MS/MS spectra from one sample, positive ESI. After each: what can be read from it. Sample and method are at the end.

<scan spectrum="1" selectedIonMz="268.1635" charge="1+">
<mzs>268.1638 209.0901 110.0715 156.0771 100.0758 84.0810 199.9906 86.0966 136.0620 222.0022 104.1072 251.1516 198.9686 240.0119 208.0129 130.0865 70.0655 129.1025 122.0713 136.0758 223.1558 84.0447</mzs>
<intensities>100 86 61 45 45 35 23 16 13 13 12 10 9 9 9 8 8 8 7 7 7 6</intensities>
<ion>"C11H23N3NaO3+ precursor" "C8H14N2NaO3+ (C3H9N lost)" "C5H8N3+" "C6H10N3O2+" "C5H10NO+" "C5H10N+" "" "C5H12N+" "" "" "C5H14NO+" "" "" "" "" "C6H12NO2+" "C4H8N+" "" "C6H8N3+" "C8H10NO+" "" "C4H6NO+"</ion>
</scan>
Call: Ion formula C11H23N3NaO3+; adduct and structure open. Likely class: Carboxylic acids and derivatives. Another ion of the same compound would help confirm this. Estimated probability 0.97. Retention 0.2 min.

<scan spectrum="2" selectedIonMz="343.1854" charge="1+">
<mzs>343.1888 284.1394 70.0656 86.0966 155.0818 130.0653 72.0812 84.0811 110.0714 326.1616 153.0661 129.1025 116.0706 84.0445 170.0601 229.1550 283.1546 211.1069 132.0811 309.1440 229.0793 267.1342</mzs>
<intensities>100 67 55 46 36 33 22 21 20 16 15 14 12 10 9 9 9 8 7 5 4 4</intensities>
<ion>"C17H23N6O2+ precursor" "C16H18N3O2+ (CH5N3 lost)" "C4H8N+" "C5H12N+" "C7H11N2O2+" "C9H8N+" "C4H10N+" "C5H10N+" "C5H8N3+" "C17H20N5O2+ (NH3 lost)" "C7H9N2O2+" "" "C5H10NO2+" "C4H6NO+" "C11H8NO+" "" "C16H19N4O+ (CH4N2O lost)" "C8H13N5O2+•" "C9H10N+" "" "" "C14H15N6+ (C3H8O2 lost)"</ion>
</scan>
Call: Ion C17H23N6O2+, likely [M+H]+ of C17H22N6O2; structure open. Estimated probability 0.91. Retention 0.7 min.
Possible structures for C17H22N6O2 [M+H]+ (probability): NC(N)=NCCCC1NC(=O)C(Cc2c[nH]c3ccccc23)NC1=O, p=0.50; none of these, p=0.50

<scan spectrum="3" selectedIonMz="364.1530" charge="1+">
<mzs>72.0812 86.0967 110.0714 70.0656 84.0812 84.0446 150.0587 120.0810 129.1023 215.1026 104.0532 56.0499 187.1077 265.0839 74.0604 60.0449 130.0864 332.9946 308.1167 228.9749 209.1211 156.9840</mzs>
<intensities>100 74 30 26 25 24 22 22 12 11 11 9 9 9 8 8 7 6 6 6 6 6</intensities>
<ion>"C4H10N+" "C5H12N+" "C5H8N3+" "C4H8N+" "C5H10N+" "C4H6NO+" "C5H12NO2S+" "C8H10N+" "" "C9H15N2O4+" "C4H10NS+" "C3H6N+" "C8H15N2O3+" "" "C3H8NO+" "C2H6NO+" "C6H12NO2+" "" "C12H22NO6S+ (C2H4N2 lost)" "" "C9H21O3S+" ""</ion>
</scan>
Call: Ion C14H26N3O6S+, likely [M+H]+ of C14H25N3O6S; structure open. Estimated probability 0.94. Retention 0.9 min.

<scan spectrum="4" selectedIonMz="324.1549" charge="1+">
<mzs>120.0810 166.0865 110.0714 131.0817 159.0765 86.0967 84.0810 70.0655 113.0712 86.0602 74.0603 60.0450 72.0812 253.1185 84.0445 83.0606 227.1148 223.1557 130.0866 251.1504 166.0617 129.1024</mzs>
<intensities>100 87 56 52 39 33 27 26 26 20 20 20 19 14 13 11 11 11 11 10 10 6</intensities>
<ion>"C8H10N+" "C9H12NO2+" "C5H8N3+" "C5H11N2O2+" "C6H11N2O3+" "C5H12N+" "C5H10N+" "C4H8N+" "C5H9N2O+" "C4H8NO+" "C3H8NO+" "C2H6NO+" "C4H10N+" "" "C4H6NO+" "" "" "" "" "" "" ""</ion>
</scan>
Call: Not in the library, but it fragments like Glu-Val-Phe (CC(C)C(NC(=O)C(N)CCC(=O)O)C(=O)NC(Cc1ccccc1)C(=O)O) offset by -70.0419 = -C4H6O. Likely C15H21N3O5, observed as [M+H]+. The scaffold is a hypothesis. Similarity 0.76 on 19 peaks. Retention 1.0 min.

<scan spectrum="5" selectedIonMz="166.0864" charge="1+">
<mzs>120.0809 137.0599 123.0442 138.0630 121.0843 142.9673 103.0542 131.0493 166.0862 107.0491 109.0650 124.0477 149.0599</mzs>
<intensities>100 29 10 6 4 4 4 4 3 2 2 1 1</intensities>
<ion>"C8H10N+ (CH2O2 lost)" "C8H9O2+ (CH3N lost)" "C7H7O2+ (C2H5N lost)" "" "" "" "C8H7+ (CH5NO2 lost)" "C9H7O+ (H2O + NH3 lost)" "C9H12NO2+ precursor" "C7H7O+ (C2H5NO lost)" "" "" "C9H9O2+ (NH3 lost)"</ion>
</scan>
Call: [M+H]+ of C9H11NO2. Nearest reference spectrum Phenylalanine, NC(Cc1ccccc1)C(=O)O; the fit is partial, so an isomer is as likely. Belongs to Carboxylic acids and derivatives. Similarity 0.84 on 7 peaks. Retention 1.2 min.

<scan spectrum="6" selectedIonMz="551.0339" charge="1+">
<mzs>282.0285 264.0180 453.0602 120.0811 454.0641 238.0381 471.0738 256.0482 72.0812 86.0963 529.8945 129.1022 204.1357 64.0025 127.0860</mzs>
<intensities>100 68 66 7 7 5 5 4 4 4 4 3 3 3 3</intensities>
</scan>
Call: Unknown. Retention 1.4 min.

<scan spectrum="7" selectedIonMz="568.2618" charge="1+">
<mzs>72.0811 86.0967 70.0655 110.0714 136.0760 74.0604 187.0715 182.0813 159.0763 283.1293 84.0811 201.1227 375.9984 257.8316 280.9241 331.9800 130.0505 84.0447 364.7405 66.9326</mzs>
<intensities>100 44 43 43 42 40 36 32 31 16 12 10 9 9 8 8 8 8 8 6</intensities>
<ion>"C4H10N+" "C5H12N+" "C4H8N+" "C5H8N3+" "C8H10NO+" "C3H8NO+" "C7H11N2O4+" "C9H12NO3+" "C6H11N2O3+" "C13H19N2O5+" "C5H10N+" "C9H17N2O3+" "" "" "" "" "C5H8NO3+" "C4H6NO+" "" ""</ion>
</scan>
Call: Ion C25H38N5O10+, likely [M+H]+ of C25H37N5O10; structure open. Likely class: Carboxylic acids and derivatives. Estimated probability 0.98. Retention 1.9 min.
Possible structures for C25H37N5O10 [M+H]+ (probability): CC(C)C(NC(=O)C(CCC(=O)O)NC(=O)CN)C(=O)NC(C(=O)NC(Cc1ccc(O)cc1)C(=O)O)C(C)O (in silico), p=0.11; none of these, p=0.89

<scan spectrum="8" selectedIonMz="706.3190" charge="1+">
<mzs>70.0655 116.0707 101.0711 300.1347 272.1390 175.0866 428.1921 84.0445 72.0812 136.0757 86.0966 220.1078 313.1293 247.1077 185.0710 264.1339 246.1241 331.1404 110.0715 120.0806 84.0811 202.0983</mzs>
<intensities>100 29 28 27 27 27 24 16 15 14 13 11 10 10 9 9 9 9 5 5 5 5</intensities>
<ion>"C4H8N+" "C5H10NO2+" "C4H9N2O+" "C16H18N3O3+" "C15H18N3O2+" "C10H11N2O+" "" "C4H6NO+" "C4H10N+" "C8H10NO+" "C5H12N+" "C11H14N3O2+" "" "C13H15N2O3+" "C11H9N2O+" "C13H18N3O3+" "C13H16N3O2+" "" "C5H8N3+" "C8H10N+" "C5H10N+" "C11H12N3O+"</ion>
</scan>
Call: Ion C35H44N7O9+, likely [M+H]+ of C35H43N7O9; structure open. Likely class: Polypeptides. Estimated probability 0.91. Retention 2.4 min.
Possible structures for C35H43N7O9 [M+H]+ (probability): NC(=O)CCC(NC(=O)C(Cc1c[nH]c2ccc(O)cc12)NC(=O)C1CCCN1)C(=O)NC(Cc1ccc(O)cc1)C(=O)N1CCCC1C(=O)O (in silico), p=0.23; none of these, p=0.77

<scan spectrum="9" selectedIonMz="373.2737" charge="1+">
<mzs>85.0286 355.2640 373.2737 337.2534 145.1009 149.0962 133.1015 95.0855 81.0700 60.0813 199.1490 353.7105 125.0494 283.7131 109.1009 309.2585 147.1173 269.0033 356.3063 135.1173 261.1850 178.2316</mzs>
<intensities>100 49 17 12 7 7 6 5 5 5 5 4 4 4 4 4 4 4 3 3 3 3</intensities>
<ion>"C4H5O2+" "C24H35O2+ (H2O lost)" "C24H37O3+ precursor" "C24H33O+ (2 H2O lost)" "C11H13+" "C10H13O+" "C10H13+" "C7H11+" "C6H9+" "" "C15H19+" "" "" "" "" "" "" "" "" "" "" ""</ion>
</scan>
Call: Ion formula C24H37O3+; adduct and structure open. Estimated probability 0.92. Retention 5.9 min.

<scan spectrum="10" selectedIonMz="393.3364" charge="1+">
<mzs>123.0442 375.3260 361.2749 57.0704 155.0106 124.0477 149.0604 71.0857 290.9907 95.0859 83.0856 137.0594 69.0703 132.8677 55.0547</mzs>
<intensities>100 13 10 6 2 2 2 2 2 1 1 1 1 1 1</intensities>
<ion>"C7H7O2+" "C25H43O2+ (H2O lost)" "" "C4H9+" "" "" "" "" "" "" "" "" "" "" ""</ion>
</scan>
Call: Ion C25H45O3+, likely [M+H]+ of C25H44O3; structure open. Estimated probability 0.98. Retention 7.7 min.
Possible structures for C25H44O3 [M+H]+ (probability): 5-(2-hydroxynonadecyl)benzene-1,3-diol, CCCCCCCCCCCCCCCCCC(O)Cc1cc(O)cc(O)c1 (in silico), p=0.10; none of these, p=0.90

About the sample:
Organism: Mus musculus
Acquired on: Q Exactive
Study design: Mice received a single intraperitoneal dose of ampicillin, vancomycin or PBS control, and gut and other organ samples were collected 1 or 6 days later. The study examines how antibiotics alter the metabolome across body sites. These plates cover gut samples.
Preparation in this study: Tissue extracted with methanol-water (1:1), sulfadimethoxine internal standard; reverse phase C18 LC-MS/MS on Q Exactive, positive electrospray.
Sample metadata: material: caecum; method: reverse phase C18, positive ESI, Q Exactive; extract: methanol-water (1:1)
Study: ABX 3D Mouse Plates 1-16
